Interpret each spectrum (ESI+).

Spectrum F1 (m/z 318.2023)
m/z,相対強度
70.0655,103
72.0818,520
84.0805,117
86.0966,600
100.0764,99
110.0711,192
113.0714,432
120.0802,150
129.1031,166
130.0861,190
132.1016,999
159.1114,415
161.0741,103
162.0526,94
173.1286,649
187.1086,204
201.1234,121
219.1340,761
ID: Ion C14H28N3O5+, likely [M+H]+ of C14H27N3O5; structure open. (p = 0.96). RT 2.9 min.

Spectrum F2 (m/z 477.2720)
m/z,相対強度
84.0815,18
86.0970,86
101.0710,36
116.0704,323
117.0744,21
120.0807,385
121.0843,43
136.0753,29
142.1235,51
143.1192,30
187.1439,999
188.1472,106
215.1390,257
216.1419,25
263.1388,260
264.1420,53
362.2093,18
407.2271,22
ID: Ion C24H37N4O6+, likely [M+H]+ of C24H36N4O6; structure open. (p = 0.99). RT 3.6 min.
Chance of each structure for C24H36N4O6 [M+H]+: CCC(C)C(NC(=O)C(N)C(C)O)C(=O)NC(Cc1ccccc1)C(=O)N1CCCC1C(=O)O (in silico) (13%) | CC(C)CC(NC(=O)C(N)C(C)O)C(=O)NC(Cc1ccccc1)C(=O)N1CCCC1C(=O)O (in silico) (8%) | not listed (79%)

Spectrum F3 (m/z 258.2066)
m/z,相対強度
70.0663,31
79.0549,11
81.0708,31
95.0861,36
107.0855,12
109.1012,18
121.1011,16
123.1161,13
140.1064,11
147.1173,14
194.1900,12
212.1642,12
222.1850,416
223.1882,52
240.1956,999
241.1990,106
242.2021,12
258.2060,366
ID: Ion C14H28NO3+, likely [M+H]+ of C14H27NO3; structure open. (p = 0.94). RT 3.1 min.
Chance of each structure for C14H27NO3 [M+H]+: CC1NC(CCCCCCCC(=O)O)CCC1O (21%) | not listed (79%)

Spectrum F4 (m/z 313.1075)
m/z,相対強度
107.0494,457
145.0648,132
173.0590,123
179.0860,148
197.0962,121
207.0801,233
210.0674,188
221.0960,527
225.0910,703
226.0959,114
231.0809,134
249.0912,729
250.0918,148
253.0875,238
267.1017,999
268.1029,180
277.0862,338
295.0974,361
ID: Ion C18H17O5+, likely [M+H]+ of C18H16O5; structure open. (p = 0.89). RT 3.8 min.

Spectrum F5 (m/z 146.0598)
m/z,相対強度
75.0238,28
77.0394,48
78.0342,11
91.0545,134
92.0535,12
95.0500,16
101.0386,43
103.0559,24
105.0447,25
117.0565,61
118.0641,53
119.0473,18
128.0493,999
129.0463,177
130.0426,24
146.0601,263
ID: Composition C9H8NO+; not identified further. Possibly formed in the source. (p = 1.00). RT 2.8 min.

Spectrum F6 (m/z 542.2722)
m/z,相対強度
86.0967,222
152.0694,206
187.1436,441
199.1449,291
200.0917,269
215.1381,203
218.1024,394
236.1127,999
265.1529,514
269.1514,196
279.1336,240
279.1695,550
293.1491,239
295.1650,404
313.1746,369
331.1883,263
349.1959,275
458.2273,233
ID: Ion C25H40N3O10+, likely [M+H]+ of C25H39N3O10; structure open. (p = 0.91). RT 3.3 min.
Chance of each structure for C25H39N3O10 [M+H]+: CC(C)CC(NC(=O)C(NCC(=O)C(O)C(O)C(O)CO)C(C)O)C(=O)NC(Cc1ccccc1)C(=O)O (in silico) (15%) | CCC(C)C(NC(=O)C(NCC(=O)C(O)C(O)C(O)CO)C(C)O)C(=O)NC(Cc1ccccc1)C(=O)O (in silico) (3%) | not listed (82%)

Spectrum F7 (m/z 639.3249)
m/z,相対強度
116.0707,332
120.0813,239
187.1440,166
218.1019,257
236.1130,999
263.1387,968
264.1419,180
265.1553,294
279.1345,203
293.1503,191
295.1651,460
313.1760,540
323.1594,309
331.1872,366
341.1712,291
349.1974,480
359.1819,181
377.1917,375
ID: Ion C30H47N4O11+, likely [M+H]+ of C30H46N4O11; structure open. (p = 0.91). RT 3.5 min.
Chance of each structure for C30H46N4O11 [M+H]+: CC(C)CC(NC(=O)C(NCC(=O)C(O)C(O)C(O)CO)C(C)O)C(=O)NC(Cc1ccccc1)C(=O)N1CCCC1C(=O)O (in silico) (9%) | CCC(C)C(NC(=O)C(NCC(=O)C(O)C(O)C(O)CO)C(C)O)C(=O)NC(Cc1ccccc1)C(=O)N1CCCC1C(=O)O (in silico) (9%) | not listed (82%)

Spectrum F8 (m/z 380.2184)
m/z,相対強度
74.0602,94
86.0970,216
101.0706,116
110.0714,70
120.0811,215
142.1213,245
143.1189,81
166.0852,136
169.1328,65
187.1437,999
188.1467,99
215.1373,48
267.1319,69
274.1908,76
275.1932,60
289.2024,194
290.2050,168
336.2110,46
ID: Ion C19H30N3O5+, likely [M+H]+ of C19H29N3O5; structure open. (p = 0.96). RT 3.4 min.

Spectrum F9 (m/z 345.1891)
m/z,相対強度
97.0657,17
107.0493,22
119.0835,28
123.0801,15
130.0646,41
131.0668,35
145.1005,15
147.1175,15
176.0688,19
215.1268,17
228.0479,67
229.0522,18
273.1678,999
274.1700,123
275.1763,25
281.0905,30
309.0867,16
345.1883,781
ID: Ion C15H30NaO7+, likely [M+Na]+ of C15H30O7; structure open. (p = 0.94). RT 3.9 min.
Chance of each structure for C15H30O7 [M+Na]+: CC(O)COC(C)COC(C)COC(C)COCCC(=O)O (22%) | CC(O)COC(C)COC(C)COC(C)COC(C)C(=O)O (in silico) (12%) | CCCCOCCOCCOCCOCCOCCC(=O)O (7%) | not listed (59%)

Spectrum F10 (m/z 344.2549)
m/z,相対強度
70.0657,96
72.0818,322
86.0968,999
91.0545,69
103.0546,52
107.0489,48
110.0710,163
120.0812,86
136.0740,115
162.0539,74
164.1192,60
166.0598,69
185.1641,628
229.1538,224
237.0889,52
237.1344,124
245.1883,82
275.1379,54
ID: Ion C17H34N3O4+, likely [M+H]+ of C17H33N3O4; structure open. (p = 0.94). RT 3.3 min.

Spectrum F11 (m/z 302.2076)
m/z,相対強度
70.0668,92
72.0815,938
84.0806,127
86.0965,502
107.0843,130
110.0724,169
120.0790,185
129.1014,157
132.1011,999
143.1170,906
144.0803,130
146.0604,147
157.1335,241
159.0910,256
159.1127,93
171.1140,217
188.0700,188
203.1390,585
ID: Ion C14H28N3O4+, likely [M+H]+ of C14H27N3O4; structure open. (p = 0.97). RT 2.9 min.

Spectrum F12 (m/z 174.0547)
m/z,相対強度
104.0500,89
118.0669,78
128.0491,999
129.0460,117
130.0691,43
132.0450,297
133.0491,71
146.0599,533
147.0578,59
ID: Composition C10H8NO2+; not identified further. (p = 1.00). RT 2.9 min.
Chance of each structure for C10H9NO3 [M+H-H2O]+: (2-oxo-2,3-dihydro-1H-indol-3-yl)acetic acid, O=C(O)CC1C(O)=Nc2ccccc21 (30%) | not listed (70%)

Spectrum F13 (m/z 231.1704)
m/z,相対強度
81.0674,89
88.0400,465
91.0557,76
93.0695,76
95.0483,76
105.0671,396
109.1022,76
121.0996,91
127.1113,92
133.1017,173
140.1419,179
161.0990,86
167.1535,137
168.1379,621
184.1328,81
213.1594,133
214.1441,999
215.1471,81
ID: Ion C11H23N2O3+, likely [M+H]+ of C11H22N2O3; structure open. (p = 0.97). RT 3.7 min.
Chance of each structure for C11H22N2O3 [M+H]+: CCCCCCCC(=O)NC(CN)C(=O)O (in silico) (13%) | 2-amino-3-(octanoylamino)propanoic acid, CCCCCCCC(=O)NCC(N)C(=O)O (8%) | not listed (79%)

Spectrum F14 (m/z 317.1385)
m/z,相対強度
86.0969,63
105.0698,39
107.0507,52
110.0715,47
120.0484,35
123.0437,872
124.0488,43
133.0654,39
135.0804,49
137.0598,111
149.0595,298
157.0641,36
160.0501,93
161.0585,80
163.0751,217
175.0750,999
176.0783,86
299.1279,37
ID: Composition C18H21O5+; not identified further. (p = 0.98). RT 3.0 min.

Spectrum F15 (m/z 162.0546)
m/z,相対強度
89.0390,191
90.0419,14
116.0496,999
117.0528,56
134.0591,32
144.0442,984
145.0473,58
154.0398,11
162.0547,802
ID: Ion C9H8NO2+, likely [M+H]+ of C9H7NO2; structure open. (p = 0.99). RT 2.8 min.
Chance of each structure for C9H7NO2 [M+H]+: 2,4-Quinolinediol, Oc1cc(O)c2ccccc2n1 (11%) | 2,8-Quinolinediol, O=c1ccc2cccc(O)c2[nH]1 (6%) | quinoline-2,6-diol, Oc1ccc2nc(O)ccc2c1 (4%) | 7-hydroxy-1H-quinolin-2-one, O=c1ccc2ccc(O)cc2[nH]1 (4%) | not listed (75%)

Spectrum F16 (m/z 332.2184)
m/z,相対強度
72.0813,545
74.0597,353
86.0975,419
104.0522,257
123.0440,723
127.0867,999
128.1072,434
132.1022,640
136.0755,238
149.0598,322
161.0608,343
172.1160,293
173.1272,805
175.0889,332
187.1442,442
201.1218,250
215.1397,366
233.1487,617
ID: Ion C15H30N3O5+, likely [M+H]+ of C15H29N3O5; structure open. (p = 0.97). RT 2.9 min.
Chance of each structure for C15H29N3O5 [M+H]+: Thr-Val-Leu, CC(C)CC(NC(=O)C(NC(=O)C(N)C(C)O)C(C)C)C(=O)O (8%) | Val-Thr-Ile, CCC(C)C(NC(=O)C(NC(=O)C(N)C(C)C)C(C)O)C(=O)O (5%) | not listed (87%)

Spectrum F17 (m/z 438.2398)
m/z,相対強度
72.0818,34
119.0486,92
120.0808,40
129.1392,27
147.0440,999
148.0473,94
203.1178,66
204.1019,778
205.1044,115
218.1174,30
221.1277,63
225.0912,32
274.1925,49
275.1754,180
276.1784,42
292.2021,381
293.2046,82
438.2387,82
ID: [M+H]+ of Dicoumaroyl Spermidine (C25H31N3O4); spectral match. O=C(C=Cc1ccc(O)cc1)NCCCCNCCCNC(=O)C=Cc1ccc(O)cc1. RT 3.5 min.

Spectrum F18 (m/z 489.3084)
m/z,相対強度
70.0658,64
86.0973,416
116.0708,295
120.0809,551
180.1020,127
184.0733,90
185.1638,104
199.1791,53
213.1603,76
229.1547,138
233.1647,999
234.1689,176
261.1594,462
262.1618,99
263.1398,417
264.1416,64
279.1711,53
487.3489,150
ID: Ion C26H41N4O5+, likely [M+H]+ of C26H40N4O5; structure open. (p = 0.92). RT 4.0 min.

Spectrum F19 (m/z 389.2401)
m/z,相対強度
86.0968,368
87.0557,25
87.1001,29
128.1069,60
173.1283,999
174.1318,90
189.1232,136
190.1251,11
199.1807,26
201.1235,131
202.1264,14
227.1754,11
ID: Ion C17H33N4O6+, likely [M+H]+ of C17H32N4O6; structure open. (p = 0.97). RT 3.1 min.
Chance of each structure for C17H32N4O6 [M+H]+: CC(C)CC(NC(=O)C(N)CO)C(=O)NC(CC(C)C)C(=O)NCC(=O)O (in silico) (12%) | CCC(C)C(NC(=O)C(N)CO)C(=O)NC(CC(C)C)C(=O)NCC(=O)O (in silico) (3%) | not listed (85%)

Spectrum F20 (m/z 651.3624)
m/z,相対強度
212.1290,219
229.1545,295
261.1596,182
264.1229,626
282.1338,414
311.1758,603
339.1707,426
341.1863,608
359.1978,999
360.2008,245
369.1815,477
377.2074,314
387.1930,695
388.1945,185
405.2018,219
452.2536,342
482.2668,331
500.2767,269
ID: Ion C32H51N4O10+, likely [M+H]+ of C32H50N4O10; structure open. Class: Carboxylic acids and derivatives. (p = 0.94). RT 3.9 min.
Chance of each structure for C32H50N4O10 [M+H]+: CC(C)CC(NC(=O)C(Cc1ccccc1)NCC(=O)C(O)C(O)C(O)CO)C(=O)NC(CC(C)C)C(=O)N1CCCC1C(=O)O (in silico) (18%) | not listed (82%)

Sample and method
Source: Mus musculus
Mass spectrometer: maXis
Preparation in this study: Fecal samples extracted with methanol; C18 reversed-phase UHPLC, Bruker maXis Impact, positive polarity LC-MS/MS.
Extract: methanol
Material: feces
Method: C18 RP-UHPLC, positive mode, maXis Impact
Project: SEED Mouse Fecal
Tags: mouse, fecal, SEED
